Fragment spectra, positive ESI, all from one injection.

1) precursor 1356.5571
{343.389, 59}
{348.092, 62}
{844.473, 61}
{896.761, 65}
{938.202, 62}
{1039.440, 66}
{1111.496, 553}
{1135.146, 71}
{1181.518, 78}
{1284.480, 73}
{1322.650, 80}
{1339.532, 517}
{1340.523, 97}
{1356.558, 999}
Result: No confident match or formula. It comes off at 248 s.

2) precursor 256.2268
{182.096, 36}
{210.221, 999} <C14H28N+ (loss of CH2O2)>
{211.225, 72}
{228.102, 105}
{256.227, 267} <precursor>
Result: Likely formula C15H29NO2 ([M+H]+, ion C15H30NO2+). It comes off at 236 s.

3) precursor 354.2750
{231.185, 7}
{262.216, 20} <C17H28NO+ (loss of C2H8N2O2)>
{280.227, 31} <C17H30NO2+ (loss of C2H6N2O)>
{287.212, 25} <C18H27N2O+ (loss of CH9NO2)>
{292.274, 8} <C18H34N3+ (loss of CH2O3)>
{298.238, 10} <C17H32NO3+ (loss of C2H4N2)>
{319.238, 12} <C19H31N2O2+ (loss of H2O + NH3)>
{336.264, 104} <C19H34N3O2+ (loss of H2O)>
{337.268, 10}
{354.275, 999} <precursor>
Result: Likely formula C19H35N3O3 ([M+H]+, ion C19H36N3O3+). Likely class: Prenol lipids. It comes off at 242 s.
Candidates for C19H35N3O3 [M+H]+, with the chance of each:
  C=C(C)C1CCC(C)(O)C2CC(O)C(O)(CCCNC(=N)NC)C2C1 (in silico), p=0.08
  C=C(CCCO)C1CCC(C)(O)C2CCC(O)(CCNC(=N)N)C2C1 (in silico), p=0.03
  not listed, p=0.89

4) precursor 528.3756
{121.101, 38}
{123.080, 33}
{143.118, 80} <C7H15N2O+>
{171.113, 358} <C8H15N2O2+>
{199.180, 406} <C11H23N2O+>
{203.139, 166} <C9H19N2O3+>
{204.066, 306} <C11H10NO3+>
{213.160, 37}
{227.175, 999} <C12H23N2O2+>
{228.179, 71}
{241.086, 32}
{253.191, 49} <C14H25N2O2+>
{269.081, 41} <C16H13O4+>
{281.223, 57} <C16H29N2O2+>
{284.197, 64} <C14H26N3O3+>
{287.092, 47}
{298.212, 56} <C15H28N3O3+>
{302.207, 132} <C14H28N3O4+>
{304.096, 36}
{306.058, 58}
{312.087, 48}
{324.069, 32}
{326.244, 203} <C17H32N3O3+>
{327.247, 30}
{330.097, 63}
{332.128, 236}
{352.100, 90}
{364.100, 46}
{369.287, 53} <C19H37N4O3+>
{397.281, 47} <C20H37N4O4+>
{491.118, 39}
Result: Likely formula C26H49N5O6 ([M+H]+, ion C26H50N5O6+). Likely class: Carboxylic acids and derivatives. It comes off at 256 s.

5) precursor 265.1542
{160.076, 679} <C10H10NO+>
{161.079, 37}
{176.071, 31}
{177.102, 999} <C10H13N2O+ (loss of C4H8O2)>
{178.086, 179} <C10H12NO2+ (loss of C4H9NO)>
{178.105, 61}
{230.117, 47} <C14H16NO2+ (loss of H2O + NH3)>
{248.128, 58} <C14H18NO3+ (loss of NH3)>
Result: Likely formula C14H20N2O3 ([M+H]+, ion C14H21N2O3+). Likely class: Benzene and substituted derivatives. It comes off at 238 s.

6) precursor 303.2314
{105.070, 78} <C8H9+>
{107.086, 89} <C8H11+>
{109.101, 129} <C8H13+>
{119.086, 76} <C9H11+>
{121.101, 115} <C9H13+>
{123.117, 435} <C9H15+>
{133.101, 102} <C10H13+>
{135.117, 93} <C10H15+>
{145.101, 165} <C11H13+>
{147.117, 109} <C11H15+>
{149.096, 64} <C10H13O+>
{149.132, 66} <C11H17+>
{157.101, 77} <C12H13+>
{159.117, 131} <C12H15+>
{169.101, 76}
{171.117, 65} <C13H15+>
{173.133, 74} <C13H17+>
{175.148, 67} <C13H19+>
{179.106, 93} <C11H15O2+>
{185.133, 82} <C14H17+>
{187.148, 67} <C14H19+>
{197.132, 95}
{199.148, 83} <C15H19+>
{205.122, 999} <C13H17O2+ (loss of C7H14)>
{206.125, 63}
{211.148, 135}
{215.143, 83} <C15H19O+ (loss of C5H12O)>
{225.164, 81} <C17H21+ (loss of C3H10O2)>
{227.179, 90} <C17H23+ (loss of C3H8O2)>
{245.190, 77} <C17H25O+ (loss of C3H6O)>
{255.211, 83} <C19H27+ (loss of CH4O2)>
{257.226, 81} <C19H29+ (loss of CH2O2)>
{267.211, 236} <C20H27+ (loss of 2 H2O)>
{273.222, 74} <C19H29O+ (loss of CH2O)>
{285.221, 509} <C20H29O+ (loss of H2O)>
{303.232, 725} <precursor>
Result: Ion formula C20H31O2+; adduct and structure open. It comes off at 238 s.

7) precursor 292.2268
{107.085, 27}
{109.101, 33} <C8H13+>
{110.060, 704} <C6H8NO+>
{112.076, 44} <C6H10NO+>
{123.080, 22}
{135.117, 31} <C10H15+>
{149.132, 25}
{153.127, 60} <C10H17O+>
{191.143, 33} <C13H19O+>
{199.169, 23}
{239.107, 30}
{246.222, 22}
{251.127, 68}
{264.232, 141} <C17H30NO+ (loss of CO)>
{274.216, 122} <C18H28NO+ (loss of H2O)>
{275.131, 30}
{292.227, 999} <precursor>
Result: Ion formula C18H30NO2+; adduct and structure open. It comes off at 254 s.

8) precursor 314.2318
{110.060, 816} <C6H8NO+>
{111.063, 33}
{128.071, 46} <C6H10NO2+>
{278.211, 216} <C17H28NO2+ (loss of 2 H2O)>
{296.222, 999} <C17H30NO3+ (loss of H2O)>
{297.225, 106}
Result: Best ion formula, uncertain: C17H32NO4+. It comes off at 240 s.

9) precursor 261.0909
{167.107, 10}
{169.086, 9}
{175.075, 5}
{183.044, 28} <C12H7O2+ (loss of C6H6)>
{191.086, 6} <C15H11+ (loss of C3H2O2)>
{203.086, 6} <C16H11+ (loss of C2H2O2)>
{205.101, 18} <C16H13+ (loss of C2O2)>
{207.138, 6}
{215.085, 50} <C17H11+ (loss of CH2O2)>
{216.089, 5}
{233.096, 57} <C17H13O+ (loss of CO)>
{234.099, 6}
{243.080, 130} <C18H11O+ (loss of H2O)>
{244.084, 15}
{261.091, 999} <precursor>
Result: Ion formula C18H13O2+; adduct and structure open. It comes off at 245 s.

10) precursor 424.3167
{121.101, 5} <C9H13+>
{130.065, 6} <C9H8N+>
{144.081, 8} <C10H10N+>
{147.055, 31} <C8H7N2O+>
{151.148, 6} <C11H19+>
{172.076, 6} <C11H10NO+>
{190.086, 12} <C11H12NO2+>
{234.148, 12} <C14H20NO2+>
{249.196, 20} <C15H25N2O+>
{273.102, 9}
{298.249, 32} <C16H32N3O2+>
{332.259, 9} <C21H34NO2+ (loss of C2H8N2O2)>
{344.306, 14} <C22H38N3+ (loss of CH4O4)>
{357.253, 6} <C22H33N2O2+ (loss of CH9NO2)>
{362.317, 22} <C22H40N3O+ (loss of CH2O3)>
{363.170, 11}
{368.280, 17} <C21H38NO4+ (loss of C2H4N2)>
{388.296, 8} <C23H38N3O2+ (loss of 2 H2O)>
{406.306, 120} <C23H40N3O3+ (loss of H2O)>
{407.288, 7}
{407.310, 11}
{424.317, 999} <precursor>
Result: Likely formula C23H41N3O4 ([M+H]+, ion C23H42N3O4+). It comes off at 242 s.

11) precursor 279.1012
{110.060, 66}
{183.044, 34}
{215.085, 39}
{233.096, 42} <C17H13O+ (loss of CH2O2)>
{243.080, 117} <C18H11O+ (loss of 2 H2O)>
{261.091, 999} <C18H13O2+ (loss of H2O)>
{262.094, 102}
{279.101, 236} <precursor>
Result: Ion formula C18H15O3+; adduct and structure open. It comes off at 249 s.

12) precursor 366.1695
{121.101, 214} <C9H13+>
{125.096, 209} <C8H13O+>
{225.055, 167} <C14H9O3+>
{226.086, 53} <C14H12NO2+>
{230.045, 999} <C12H8NO4+>
{231.048, 55}
{232.060, 61} <C12H10NO4+>
{240.065, 42} <C14H10NO3+>
{242.081, 132} <C14H12NO3+>
{258.076, 806} <C14H12NO4+>
{259.080, 53}
{308.128, 44} <C19H18NO3+ (loss of C3H6O)>
{330.149, 87} <C22H20NO2+ (loss of 2 H2O)>
{348.160, 328} <C22H22NO3+ (loss of H2O)>
{349.163, 41}
{366.170, 68} <precursor>
Result: Ion formula C22H24NO4+; adduct and structure open. It comes off at 256 s.

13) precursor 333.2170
{105.070, 82} <C8H9+>
{107.085, 75} <C8H11+>
{109.101, 106} <C8H13+>
{119.085, 192} <C9H11+>
{120.044, 391} <C7H6NO+>
{121.101, 119} <C9H13+>
{133.101, 94} <C10H13+>
{135.117, 51} <C10H15+>
{137.071, 92} <C7H9N2O+>
{146.060, 103} <C9H8NO+>
{160.076, 69} <C10H10NO+>
{161.071, 69} <C9H9N2O+>
{161.132, 939} <C12H17+>
{162.055, 52} <C9H8NO2+>
{162.136, 70}
{172.076, 293} <C11H10NO+>
{178.159, 135} <C12H20N+>
{179.143, 104} <C12H19O+>
{189.102, 387} <C11H13N2O+>
{190.086, 64} <C11H12NO2+>
{212.107, 104}
{229.133, 104} <C14H17N2O+>
{238.159, 42} <C17H20N+ (loss of C2H9NO3)>
{246.112, 50} <C14H16NO3+ (loss of C5H13N)>
{275.037, 114}
{280.169, 559} <C19H22NO+ (loss of 2 H2O + NH3)>
{281.173, 62}
{284.164, 55} <C18H22NO2+ (loss of CH7NO)>
{297.196, 999} <C19H25N2O+ (loss of 2 H2O)>
{298.180, 663} <C19H24NO2+ (loss of H2O + NH3)>
{298.199, 116}
{299.183, 83}
{315.207, 773} <C19H27N2O2+ (loss of H2O)>
{316.191, 83} <C19H26NO3+ (loss of NH3)>
{316.210, 97}
{333.217, 88} <precursor>
Result: Likely formula C19H28N2O3 ([M+H]+, ion C19H29N2O3+). It comes off at 246 s.

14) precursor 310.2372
{110.060, 512} <C6H8NO+>
{112.076, 45} <C6H10NO+>
{128.071, 49} <C6H10NO2+>
{246.221, 138} <C17H28N+ (loss of CH2O2 + H2O)>
{264.232, 317} <C17H30NO+ (loss of CH2O2)>
{265.235, 41}
{274.216, 218} <C18H28NO+ (loss of 2 H2O)>
{292.227, 999} <C18H30NO2+ (loss of H2O)>
{293.230, 127}
{310.236, 87} <precursor>
Result: Ion formula C18H32NO3+; adduct and structure open. It comes off at 253 s.

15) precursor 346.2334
{107.085, 30}
{113.071, 130} <C5H9N2O+>
{114.055, 128} <C5H8NO2+>
{115.086, 217} <C5H11N2O+>
{135.117, 160} <C10H15+>
{153.127, 81} <C10H17O+>
{159.076, 999} <C6H11N2O3+>
{160.080, 40}
{170.154, 32}
{267.206, 84} <C15H27N2O2+ (loss of CH5NO3)>
{283.201, 35}
{285.217, 45} <C15H29N2O3+ (loss of CH3NO2)>
{311.196, 713} <C16H27N2O4+ (loss of H2O + NH3)>
{312.200, 79}
{328.118, 76}
{329.207, 449} <C16H29N2O5+ (loss of NH3)>
{330.210, 50}
Result: Likely formula C16H31N3O5 ([M+H]+, ion C16H32N3O5+). Likely class: Carboxylic acids and derivatives. It comes off at 246 s.

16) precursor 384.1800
{121.101, 153} <C9H13+>
{125.096, 129} <C8H13O+>
{225.055, 110} <C14H9O3+>
{226.086, 41} <C14H12NO2+>
{230.045, 999} <C12H8NO4+>
{231.048, 68}
{232.060, 42} <C12H10NO4+>
{240.065, 36}
{242.081, 84} <C14H12NO3+>
{258.076, 620} <C14H12NO4+>
{259.079, 57}
{298.107, 58} <C17H16NO4+ (loss of C5H10O)>
{308.128, 77} <C19H18NO3+ (loss of C3H8O2)>
{330.149, 64} <C22H20NO2+ (loss of 3 H2O)>
{348.159, 255} <C22H22NO3+ (loss of 2 H2O)>
{349.163, 40}
{366.170, 62} <C22H24NO4+ (loss of H2O)>
Result: Ion formula C22H26NO5+; adduct and structure open. It comes off at 256 s.

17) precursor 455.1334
{243.080, 31}
{261.091, 679} <C18H13O2+>
{262.094, 67}
{279.101, 999} <C18H15O3+>
{280.105, 111}
{344.104, 33}
Result: Likely formula C24H22O9 ([M+H]+, ion C24H23O9+). Likely class: Benzene and substituted derivatives. It comes off at 244 s.
Candidates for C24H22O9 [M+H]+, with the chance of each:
  Echoside C, O=C(O)C1OC(Oc2c(-c3ccccc3)cc(O)c(-c3ccccc3)c2O)C(O)C(O)C1O, p=0.08
  O=C(O)C1OC(Oc2cc(-c3ccccc3)c(O)c(O)c2-c2ccccc2)C(O)C(O)C1O, p=0.04
  not listed, p=0.88

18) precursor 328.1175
{110.060, 68} <C6H8NO+>
{123.080, 18}
{137.096, 18}
{149.023, 28} <C8H5O3+>
{199.084, 416} <C9H13NO4+•>
{200.088, 18}
{210.196, 131}
{230.045, 575} <C12H8NO4+ (loss of C6H10O)>
{231.048, 39}
{240.065, 65} <C14H10NO3+ (loss of C4H8O2)>
{241.073, 34}
{246.185, 19}
{258.076, 24} <C14H12NO4+ (loss of C4H6O)>
{264.196, 30}
{266.259, 25}
{274.180, 36}
{282.112, 69} <C17H16NO3+ (loss of CH2O2)>
{284.233, 249}
{287.136, 329}
{292.190, 47}
{300.123, 188} <C17H18NO4+ (loss of CO)>
{301.127, 21}
{310.107, 221} <C18H16NO4+ (loss of H2O)>
{310.201, 56}
{311.105, 18}
{311.108, 18}
{328.118, 999} <precursor>
Result: Ion formula C18H18NO5+; adduct and structure open. It comes off at 241 s.

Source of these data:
Species: Streptomyces sp.
MS platform: Q Exactive
Study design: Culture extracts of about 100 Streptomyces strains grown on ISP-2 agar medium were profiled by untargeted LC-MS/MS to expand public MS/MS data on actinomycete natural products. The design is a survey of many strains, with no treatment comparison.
Extract: methanol
Time: 14 days
Method: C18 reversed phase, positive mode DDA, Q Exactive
Material: culture extract
Medium: ISP-2 agar
Data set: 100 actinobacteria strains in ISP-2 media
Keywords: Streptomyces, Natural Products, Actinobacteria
